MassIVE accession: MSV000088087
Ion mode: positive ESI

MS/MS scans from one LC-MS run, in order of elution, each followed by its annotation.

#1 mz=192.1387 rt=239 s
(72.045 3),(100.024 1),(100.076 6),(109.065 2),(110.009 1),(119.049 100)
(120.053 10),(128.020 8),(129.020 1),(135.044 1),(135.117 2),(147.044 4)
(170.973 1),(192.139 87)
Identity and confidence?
Composition C12H18NO+; not identified further. Likely class: Benzene and substituted derivatives. Estimated probability 1.00.
Assigned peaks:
192.139 C12H18NO+ (precursor)
119.049 C8H7O+
100.076 C5H10NO+

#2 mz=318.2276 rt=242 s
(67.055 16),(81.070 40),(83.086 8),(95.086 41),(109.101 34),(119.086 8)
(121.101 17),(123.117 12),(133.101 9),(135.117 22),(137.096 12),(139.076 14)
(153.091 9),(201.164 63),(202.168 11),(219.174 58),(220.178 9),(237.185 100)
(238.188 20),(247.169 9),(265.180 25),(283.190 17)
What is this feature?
Likely formula C16H28O5 ([M+NH4]+, ion C16H32NO5+). Estimated probability 0.99.
Assigned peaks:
283.190 C16H27O4+
265.180 C16H25O3+
247.169 C16H23O2+
237.185 C15H25O2+
219.174 C15H23O+
201.164 C15H21+
153.091 C9H13O2+
139.076 C8H11O2+
137.096 C9H13O+
135.117 C10H15+
133.101 C10H13+
123.117 C9H15+
121.101 C9H13+
119.086 C9H11+
109.101 C8H13+
95.086 C7H11+
83.086 C6H11+
81.070 C6H9+
67.055 C5H7+

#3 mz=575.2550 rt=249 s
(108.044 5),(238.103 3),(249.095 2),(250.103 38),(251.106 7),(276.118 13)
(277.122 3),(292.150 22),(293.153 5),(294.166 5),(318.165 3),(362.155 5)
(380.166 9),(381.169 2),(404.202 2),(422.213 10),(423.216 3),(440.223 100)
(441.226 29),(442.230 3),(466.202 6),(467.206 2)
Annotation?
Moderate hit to para-Hydroxyatorvastatin, CC(C)c1c(C(=O)Nc2ccc(O)cc2)c(-c2ccccc2)c(-c2ccc(F)cc2)n1CCC(O)CC(O)CC(=O)O; C33H35FN2O6 as [M+H]+. The formula is firmer than the structure. Alternative with the same formula: ortho-Hydroxyatorvastatin (CC(C)c1c(C(=O)Nc2ccccc2O)c(-c2ccccc2)c(-c2ccc(F)cc2)n1CCC(O)CC(O)CC(=O)O).
Assigned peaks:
294.166 C20H21FN+
292.150 C20H19FN+
276.118 C19H15FN+
250.103 C17H13FN+

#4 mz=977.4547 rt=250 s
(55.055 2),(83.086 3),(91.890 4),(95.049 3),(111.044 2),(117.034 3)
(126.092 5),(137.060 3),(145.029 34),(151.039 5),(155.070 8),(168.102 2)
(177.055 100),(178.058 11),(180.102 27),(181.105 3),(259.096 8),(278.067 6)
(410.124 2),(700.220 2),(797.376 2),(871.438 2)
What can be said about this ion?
Unassigned.

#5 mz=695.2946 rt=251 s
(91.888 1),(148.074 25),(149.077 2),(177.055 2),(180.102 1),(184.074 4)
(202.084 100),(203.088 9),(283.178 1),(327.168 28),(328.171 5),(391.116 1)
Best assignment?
No annotation.

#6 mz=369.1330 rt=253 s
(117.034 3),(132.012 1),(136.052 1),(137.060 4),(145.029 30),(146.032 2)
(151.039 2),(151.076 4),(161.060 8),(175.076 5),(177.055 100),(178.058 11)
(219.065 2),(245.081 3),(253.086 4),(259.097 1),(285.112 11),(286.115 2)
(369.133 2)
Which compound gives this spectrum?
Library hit: curcumin; C21H20O6; [M+H]+; COc1cc(C=CC(=O)CC(=O)C=Cc2ccc(O)c(OC)c2)ccc1O. The spectrum does not separate it from COc1cc(C=CC(=O)C=C(O)C=Cc2ccc(O)c(OC)c2)ccc1O.
Assigned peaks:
369.133 C21H21O6+ (precursor)
285.112 C17H17O4+
259.097 C15H15O4+
253.086 C16H13O3+
245.081 C14H13O4+
219.065 C12H11O4+
177.055 C10H9O3+
175.076 C11H11O2+
161.060 C10H9O2+
151.076 C9H11O2+
151.039 C8H7O3+
145.029 C9H5O2+
137.060 C8H9O2+
117.034 C8H5O+

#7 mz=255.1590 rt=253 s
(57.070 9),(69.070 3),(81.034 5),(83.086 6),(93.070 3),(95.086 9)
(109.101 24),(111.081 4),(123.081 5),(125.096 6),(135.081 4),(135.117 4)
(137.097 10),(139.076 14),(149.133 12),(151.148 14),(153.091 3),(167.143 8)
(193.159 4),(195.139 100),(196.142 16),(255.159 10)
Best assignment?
Composition C14H23O4+; not identified further. Estimated probability 0.99.
Assigned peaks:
255.159 C14H23O4+ (precursor)
195.139 C12H19O2+
193.159 C13H21O+
167.143 C11H19O+
151.148 C11H19+
149.133 C11H17+
139.076 C8H11O2+
137.097 C9H13O+
125.096 C8H13O+
123.081 C8H11O+
111.081 C7H11O+
109.101 C8H13+
95.086 C7H11+
83.086 C6H11+
81.034 C5H5O+
57.070 C4H9+

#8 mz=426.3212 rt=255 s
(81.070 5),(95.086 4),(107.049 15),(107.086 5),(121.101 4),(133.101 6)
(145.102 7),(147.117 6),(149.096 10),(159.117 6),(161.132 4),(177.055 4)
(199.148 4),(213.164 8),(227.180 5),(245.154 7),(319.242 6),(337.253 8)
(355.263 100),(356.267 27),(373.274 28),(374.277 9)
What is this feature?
Formula C24H40O5, ion [M+NH4]+. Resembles cholic acid (CC(CCC(=O)O)C1CCC2C3C(O)CC4CC(O)CCC4(C)C3CC(O)C12C) but not peak for peak; possibly an isomer.
Assigned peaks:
373.274 C24H37O3+
355.263 C24H35O2+
337.253 C24H33O+
227.180 C17H23+
213.164 C16H21+
199.148 C15H19+
161.132 C12H17+
159.117 C12H15+
147.117 C11H15+
145.102 C11H13+
133.101 C10H13+
121.101 C9H13+
107.086 C8H11+
95.086 C7H11+
81.070 C6H9+

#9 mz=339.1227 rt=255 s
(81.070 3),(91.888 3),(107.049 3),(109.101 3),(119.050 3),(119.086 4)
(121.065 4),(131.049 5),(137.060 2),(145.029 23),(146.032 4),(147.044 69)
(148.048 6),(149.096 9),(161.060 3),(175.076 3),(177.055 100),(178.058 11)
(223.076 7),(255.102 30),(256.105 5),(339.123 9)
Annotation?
C20H18O5, seen as [M+H]+. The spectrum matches Demethoxycurcumin, COc1cc(C=CC(=O)CC(=O)C=Cc2ccc(O)cc2)ccc1O (MSI level 2).
Assigned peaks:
339.123 C20H19O5+ (precursor)
255.102 C16H15O3+
223.076 C15H11O2+
177.055 C10H9O3+ feruloyl acylium
175.076 C11H11O2+
161.060 C10H9O2+ from *CC(=O)C=Cc1ccc(O)cc1
147.044 C9H7O2+ coumaroyl acylium
145.029 C9H5O2+
137.060 C8H9O2+
131.049 C9H7O+
121.065 C8H9O+ from *C=Cc1ccc(O)cc1
119.050 C8H7O+ from *C=Cc1ccc(O)cc1

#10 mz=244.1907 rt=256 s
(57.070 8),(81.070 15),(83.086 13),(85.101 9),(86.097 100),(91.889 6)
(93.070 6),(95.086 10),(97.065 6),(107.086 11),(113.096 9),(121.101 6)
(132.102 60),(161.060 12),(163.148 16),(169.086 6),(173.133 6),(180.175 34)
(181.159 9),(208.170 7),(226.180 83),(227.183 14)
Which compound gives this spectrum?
Likely formula C13H25NO3 ([M+H]+, ion C13H26NO3+). Estimated probability 0.97.
Assigned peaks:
226.180 C13H24NO2+
208.170 C13H22NO+
181.159 C12H21O+
180.175 C12H22N+
173.133 C13H17+
163.148 C12H19+
132.102 C6H14NO2+
121.101 C9H13+
113.096 C7H13O+
107.086 C8H11+
97.065 C6H9O+
95.086 C7H11+
93.070 C7H9+
86.097 C5H12N+
85.101 C6H13+
83.086 C6H11+
81.070 C6H9+
57.070 C4H9+

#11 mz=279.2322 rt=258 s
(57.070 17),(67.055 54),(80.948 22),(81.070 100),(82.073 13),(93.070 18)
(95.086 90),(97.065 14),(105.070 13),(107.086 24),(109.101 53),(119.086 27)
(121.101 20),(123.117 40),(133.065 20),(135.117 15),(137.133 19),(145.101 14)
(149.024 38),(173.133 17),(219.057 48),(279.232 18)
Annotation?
Composition C18H31O2+; not identified further. Estimated probability 1.00.
Assigned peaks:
279.232 C18H31O2+ (precursor)
145.101 C11H13+
137.133 C10H17+
135.117 C10H15+
133.065 C9H9O+
123.117 C9H15+
121.101 C9H13+
119.086 C9H11+
109.101 C8H13+
107.086 C8H11+
105.070 C8H9+
97.065 C6H9O+
95.086 C7H11+
93.070 C7H9+
81.070 C6H9+
67.055 C5H7+
57.070 C4H9+

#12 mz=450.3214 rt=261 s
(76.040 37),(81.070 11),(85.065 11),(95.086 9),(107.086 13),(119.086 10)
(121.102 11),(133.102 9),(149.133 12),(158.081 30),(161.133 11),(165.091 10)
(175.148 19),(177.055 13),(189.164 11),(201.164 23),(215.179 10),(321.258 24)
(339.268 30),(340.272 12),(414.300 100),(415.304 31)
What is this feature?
Glycoursodeoxycholic acid, CC(CCC(=O)NCC(=O)O)C1CCC2C3C(O)CC4CC(O)CCC4(C)C3CCC12C or a close isomer (C26H43NO5, [M+H]+). Estimated probability 0.98.
Structure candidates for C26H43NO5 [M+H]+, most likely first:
Glycoursodeoxycholic acid, CC(CCC(=O)NCC(=O)O)C1CCC2C3C(O)CC4CC(O)CCC4(C)C3CCC12C 0.40
glycodeoxycholic acid, CC(CCC(=O)NCC(=O)O)C1CCC2C3CCC4CC(O)CCC4(C)C3CC(O)C12C 0.06
Glycohyodeoxycholic acid, CC(CCC(=O)NCC(=O)O)C1CCC2C3CC(O)C4CC(O)CCC4(C)C3CCC12C 0.05
not listed 0.49
Assigned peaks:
414.300 C26H40NO3+
339.268 C24H35O+
321.258 C24H33+
215.179 C16H23+
201.164 C15H21+
189.164 C14H21+
177.055 C10H9O3+
175.148 C13H19+
165.091 C10H13O2+
161.133 C12H17+
158.081 C7H12NO3+
149.133 C11H17+
133.102 C10H13+
121.102 C9H13+
119.086 C9H11+
107.086 C8H11+
95.086 C7H11+
85.065 C5H9O+
81.070 C6H9+
76.040 C2H6NO2+

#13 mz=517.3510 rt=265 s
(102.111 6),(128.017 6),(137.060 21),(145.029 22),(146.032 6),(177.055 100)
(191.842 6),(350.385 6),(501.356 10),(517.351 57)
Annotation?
No confident match or formula.

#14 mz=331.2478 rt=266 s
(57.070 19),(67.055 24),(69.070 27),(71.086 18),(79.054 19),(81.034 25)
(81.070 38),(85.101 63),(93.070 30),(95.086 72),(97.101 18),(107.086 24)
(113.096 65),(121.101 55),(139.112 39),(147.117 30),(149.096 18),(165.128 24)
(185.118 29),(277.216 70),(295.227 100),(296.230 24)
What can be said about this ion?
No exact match. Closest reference: FA 18:1;O2 ([M+H]+ 315.2530), shifted by +15.9949 (+O). (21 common, 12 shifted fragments) Likely C18H34O5, observed as [M+H]+. The formula is firmer than the structure.
Assigned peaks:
295.227 C18H31O3+
277.216 C18H29O2+
165.128 C11H17O+
149.096 C10H13O+
147.117 C11H15+
139.112 C9H15O+
121.101 C9H13+
113.096 C7H13O+
107.086 C8H11+
97.101 C7H13+
95.086 C7H11+
93.070 C7H9+
85.101 C6H13+
81.070 C6H9+
79.054 C6H7+
71.086 C5H11+
69.070 C5H9+
67.055 C5H7+
57.070 C4H9+

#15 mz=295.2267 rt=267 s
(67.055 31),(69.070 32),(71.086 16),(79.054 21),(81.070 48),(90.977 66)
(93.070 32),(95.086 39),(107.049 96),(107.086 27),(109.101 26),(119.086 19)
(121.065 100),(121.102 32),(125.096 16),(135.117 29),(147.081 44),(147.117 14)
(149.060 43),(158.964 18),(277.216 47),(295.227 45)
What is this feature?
Composition C18H31O3+; not identified further. Estimated probability 1.00.
Assigned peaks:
295.227 C18H31O3+ (precursor)
277.216 C18H29O2+
149.060 C9H9O2+
147.117 C11H15+
147.081 C10H11O+
135.117 C10H15+
125.096 C8H13O+
121.102 C9H13+
121.065 C8H9O+
119.086 C9H11+
109.101 C8H13+
107.086 C8H11+
107.049 C7H7O+
95.086 C7H11+
93.070 C7H9+
81.070 C6H9+
79.054 C6H7+
71.086 C5H11+
69.070 C5H9+
67.055 C5H7+

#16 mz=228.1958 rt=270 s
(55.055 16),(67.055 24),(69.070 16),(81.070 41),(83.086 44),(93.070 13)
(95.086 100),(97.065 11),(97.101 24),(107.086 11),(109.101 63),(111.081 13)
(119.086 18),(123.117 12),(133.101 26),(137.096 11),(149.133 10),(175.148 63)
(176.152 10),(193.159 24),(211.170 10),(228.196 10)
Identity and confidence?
Composition C13H26NO2+; not identified further. Estimated probability 1.00.
Assigned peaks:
228.196 C13H26NO2+ (precursor)
211.170 C13H23O2+
193.159 C13H21O+
175.148 C13H19+
149.133 C11H17+
133.101 C10H13+
123.117 C9H15+
119.086 C9H11+
111.081 C7H11O+
109.101 C8H13+
107.086 C8H11+
97.101 C7H13+
97.065 C6H9O+
95.086 C7H11+
93.070 C7H9+
83.086 C6H11+
81.070 C6H9+
69.070 C5H9+
67.055 C5H7+
55.055 C4H7+

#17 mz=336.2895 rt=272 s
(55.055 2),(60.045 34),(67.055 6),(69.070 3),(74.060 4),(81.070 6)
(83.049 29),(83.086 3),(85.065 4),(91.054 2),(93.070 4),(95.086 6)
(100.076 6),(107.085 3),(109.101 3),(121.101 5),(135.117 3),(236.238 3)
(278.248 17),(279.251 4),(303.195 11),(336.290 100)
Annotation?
Composition C21H38NO2+; not identified further. Estimated probability 0.99.
Assigned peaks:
336.290 C21H38NO2+ (precursor)
278.248 C18H32NO+
236.238 C16H30N+
135.117 C10H15+
121.101 C9H13+
109.101 C8H13+
107.085 C8H11+
100.076 C5H10NO+
95.086 C7H11+
93.070 C7H9+
91.054 C7H7+
85.065 C5H9O+
83.086 C6H11+
83.049 C5H7O+
81.070 C6H9+
74.060 C3H8NO+
69.070 C5H9+
67.055 C5H7+
60.045 C2H6NO+
55.055 C4H7+

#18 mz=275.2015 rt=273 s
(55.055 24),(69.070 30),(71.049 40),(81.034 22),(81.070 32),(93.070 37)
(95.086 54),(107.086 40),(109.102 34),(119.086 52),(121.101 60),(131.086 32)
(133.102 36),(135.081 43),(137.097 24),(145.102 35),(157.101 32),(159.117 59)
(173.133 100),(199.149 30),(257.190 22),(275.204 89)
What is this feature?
Unknown.

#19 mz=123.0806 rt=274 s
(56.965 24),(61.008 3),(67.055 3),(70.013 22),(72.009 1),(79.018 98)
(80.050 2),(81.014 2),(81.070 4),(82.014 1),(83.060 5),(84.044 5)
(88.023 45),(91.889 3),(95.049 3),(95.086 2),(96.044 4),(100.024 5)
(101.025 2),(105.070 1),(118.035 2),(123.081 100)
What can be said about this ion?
Likely formula C8H10O ([M+H]+, ion C8H11O+). Estimated probability 0.99.
Assigned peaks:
123.081 C8H11O+ (precursor)
81.070 C6H9+
79.018 C5H3O+

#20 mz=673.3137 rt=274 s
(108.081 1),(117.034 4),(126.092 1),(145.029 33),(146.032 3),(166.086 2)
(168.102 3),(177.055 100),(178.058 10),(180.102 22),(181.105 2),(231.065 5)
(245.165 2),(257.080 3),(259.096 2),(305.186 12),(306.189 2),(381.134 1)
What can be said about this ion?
Unassigned.

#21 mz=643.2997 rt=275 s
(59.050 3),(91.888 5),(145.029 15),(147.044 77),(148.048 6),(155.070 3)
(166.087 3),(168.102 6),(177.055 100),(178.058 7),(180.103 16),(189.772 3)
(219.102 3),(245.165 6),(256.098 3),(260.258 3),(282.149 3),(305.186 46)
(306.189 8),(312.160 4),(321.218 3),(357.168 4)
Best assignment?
Unknown.

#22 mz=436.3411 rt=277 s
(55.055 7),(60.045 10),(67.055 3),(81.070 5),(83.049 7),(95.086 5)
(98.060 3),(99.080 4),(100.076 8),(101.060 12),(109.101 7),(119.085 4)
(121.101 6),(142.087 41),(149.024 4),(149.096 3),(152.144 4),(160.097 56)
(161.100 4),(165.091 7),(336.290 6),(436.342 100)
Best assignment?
Composition C26H46NO4+; not identified further. Estimated probability 0.98.
Assigned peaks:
436.342 C26H46NO4+ (precursor)
336.290 C21H38NO2+
165.091 C10H13O2+
160.097 C7H14NO3+
152.144 C10H18N+
149.096 C10H13O+
149.024 C8H5O3+
142.087 C7H12NO2+
121.101 C9H13+
119.085 C9H11+
109.101 C8H13+
101.060 C5H9O2+
100.076 C5H10NO+
99.080 C6H11O+
98.060 C5H8NO+
95.086 C7H11+
83.049 C5H7O+
81.070 C6H9+
67.055 C5H7+
60.045 C2H6NO+
55.055 C4H7+

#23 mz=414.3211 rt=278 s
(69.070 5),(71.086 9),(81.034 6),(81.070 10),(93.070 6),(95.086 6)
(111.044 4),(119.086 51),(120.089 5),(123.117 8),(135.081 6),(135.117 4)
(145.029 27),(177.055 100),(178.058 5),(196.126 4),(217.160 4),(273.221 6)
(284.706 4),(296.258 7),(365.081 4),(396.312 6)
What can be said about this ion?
Composition C23H44NO5+; not identified further. Estimated probability 0.91.
Assigned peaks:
396.312 C23H42NO4+
296.258 C18H34NO2+
177.055 C10H9O3+
145.029 C9H5O2+
135.117 C10H15+
135.081 C9H11O+
123.117 C9H15+
119.086 C9H11+
111.044 C6H7O2+
95.086 C7H11+
93.070 C7H9+
81.070 C6H9+
81.034 C5H5O+
71.086 C5H11+
69.070 C5H9+

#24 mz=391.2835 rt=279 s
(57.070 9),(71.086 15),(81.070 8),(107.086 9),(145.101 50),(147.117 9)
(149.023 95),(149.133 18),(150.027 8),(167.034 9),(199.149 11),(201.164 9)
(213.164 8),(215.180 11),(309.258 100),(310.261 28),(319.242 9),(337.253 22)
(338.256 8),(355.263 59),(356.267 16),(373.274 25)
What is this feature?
Formula C24H38O4, ion [M+H]+. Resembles 12-Ketolithocholic acid (CC(CCC(=O)O)C1CCC2C3CCC4CC(O)CCC4(C)C3CC(=O)C12C) but not peak for peak; possibly an isomer.
Assigned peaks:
373.274 C24H37O3+
355.263 C24H35O2+
337.253 C24H33O+
319.242 C24H31+
309.258 C23H33+
215.180 C16H23+
213.164 C16H21+
201.164 C15H21+
199.149 C15H19+
149.133 C11H17+
147.117 C11H15+
145.101 C11H13+
107.086 C8H11+
81.070 C6H9+

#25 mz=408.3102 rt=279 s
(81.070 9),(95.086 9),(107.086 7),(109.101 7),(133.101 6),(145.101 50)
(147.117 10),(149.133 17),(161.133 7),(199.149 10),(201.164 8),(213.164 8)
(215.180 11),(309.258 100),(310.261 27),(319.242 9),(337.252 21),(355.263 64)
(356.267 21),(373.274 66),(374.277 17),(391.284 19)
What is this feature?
Tentative: 12-Ketolithocholic acid (C24H38O4, [M+NH4]+), CC(CCC(=O)O)C1CCC2C3CCC4CC(O)CCC4(C)C3CC(=O)C12C, or a close isomer.
Assigned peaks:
391.284 C24H39O4+
373.274 C24H37O3+
355.263 C24H35O2+
337.252 C24H33O+
309.258 C23H33+
215.180 C16H23+
213.164 C16H21+
201.164 C15H21+
199.149 C15H19+
161.133 C12H17+
149.133 C11H17+
147.117 C11H15+
145.101 C11H13+
133.101 C10H13+
109.101 C8H13+
107.086 C8H11+
95.086 C7H11+
81.070 C6H9+
